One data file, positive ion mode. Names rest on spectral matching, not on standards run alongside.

spec = Spectrum(title="F1", precursorMz=304.1868, z="1+", mz=[215.139, 191.103, 188.146, 187.144, 175.119, 173.092, 170.058, 159.093, 157.133, 155.045, 152.107, 144.081, 143.118, 142.123, 132.101, 132.082, 130.064, 129.105, 127.052, 126.124, 110.025, 102.055, 101.070, 87.101, 86.097, 84.045, 74.062, 70.067], RelativeIntensity=[75, 347, 123, 999, 124, 127, 75, 333, 60, 136, 136, 84, 223, 433, 96, 122, 128, 56, 88, 62, 114, 94, 109, 62, 745, 109, 281, 61], label=["C10H19N2O3+", "C7H15N2O4+", "", "C9H19N2O2+", "", "C7H13N2O3+", "", "C10H11N2+", "C8H17N2O+", "C6H7N2O3+", "C9H14NO+", "C10H10N+", "C7H15N2O+", "C8H16NO+", "", "", "", "", "", "", "", "C4H8NO2+", "C4H9N2O+", "", "C5H12N+", "C4H6NO+", "", ""])
ID: Ion C13H26N3O5+, likely [M+H]+ of C13H25N3O5; structure open. Confidence 0.94. Elutes at 0.8 min.

spec = Spectrum(title="F2", precursorMz=417.2455, z="1+", mz=[417.245, 399.234, 288.204, 271.176, 225.124, 217.083, 215.138, 201.125, 197.128, 189.085, 187.107, 175.119, 173.129, 158.092, 157.097, 156.113, 155.118, 143.120, 133.097, 130.097, 130.051, 129.067, 116.071, 115.086, 112.087, 102.055, 86.098, 70.067], RelativeIntensity=[999, 74, 44, 228, 106, 39, 105, 44, 107, 52, 138, 518, 134, 218, 80, 86, 48, 41, 38, 51, 39, 46, 108, 62, 38, 52, 368, 68], label=["C17H33N6O6+ precursor", "C17H31N6O5+", "C12H26N5O3+", "C12H23N4O3+", "C11H17N2O3+", "", "", "", "C10H17N2O2+", "", "C8H15N2O3+", "C6H15N4O2+", "C8H17N2O2+", "C6H12N3O2+", "C7H13N2O2+", "C7H14N3O+", "C8H15N2O+", "", "C5H13N2O2+", "C5H12N3O+", "C5H8NO3+", "C5H9N2O2+", "C5H10NO2+", "C5H11N2O+", "C5H10N3+", "C4H8NO2+", "", ""])
ID: Ion C17H33N6O6+, likely [M+H]+ of C17H32N6O6; structure open. Likely class: Polypeptides. Confidence 0.92. Elutes at 0.9 min.

spec = Spectrum(title="F3", precursorMz=205.0973, z="1+", mz=[188.071, 170.060, 160.077, 159.092, 155.060, 147.063, 146.060, 145.084, 144.080, 143.073, 142.065, 133.085, 132.081, 131.070, 130.065, 119.069, 118.066, 117.059, 116.059, 115.055, 103.055, 91.055], RelativeIntensity=[135, 195, 36, 172, 32, 68, 959, 35, 492, 549, 268, 24, 315, 23, 218, 62, 999, 164, 32, 214, 23, 75], label=["C11H10NO2+", "C11H8NO+", "", "C10H11N2+ tryptophan immonium", "", "", "C9H8NO+", "", "C10H10N+", "C10H9N+•", "C10H8N+", "", "C9H10N+ from *Cc1c[nH]c2ccccc12", "", "C9H8N+ indolylmethyl (quinolinium)", "", "C8H8N+ from *c1c[nH]c2ccccc12", "", "", "C9H7+", "", ""])
ID: Neutral formula C11H12N2O2 ([M+H]+); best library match Tryptophan, SMILES NC(Cc1c[nH]c2ccccc12)C(=O)O. Class: Organoheterocyclic compounds > Indoles and derivatives. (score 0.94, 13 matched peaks). Elutes at 1.0 min.

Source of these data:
Sample origin: Mus musculus
MS platform: impact
Preparation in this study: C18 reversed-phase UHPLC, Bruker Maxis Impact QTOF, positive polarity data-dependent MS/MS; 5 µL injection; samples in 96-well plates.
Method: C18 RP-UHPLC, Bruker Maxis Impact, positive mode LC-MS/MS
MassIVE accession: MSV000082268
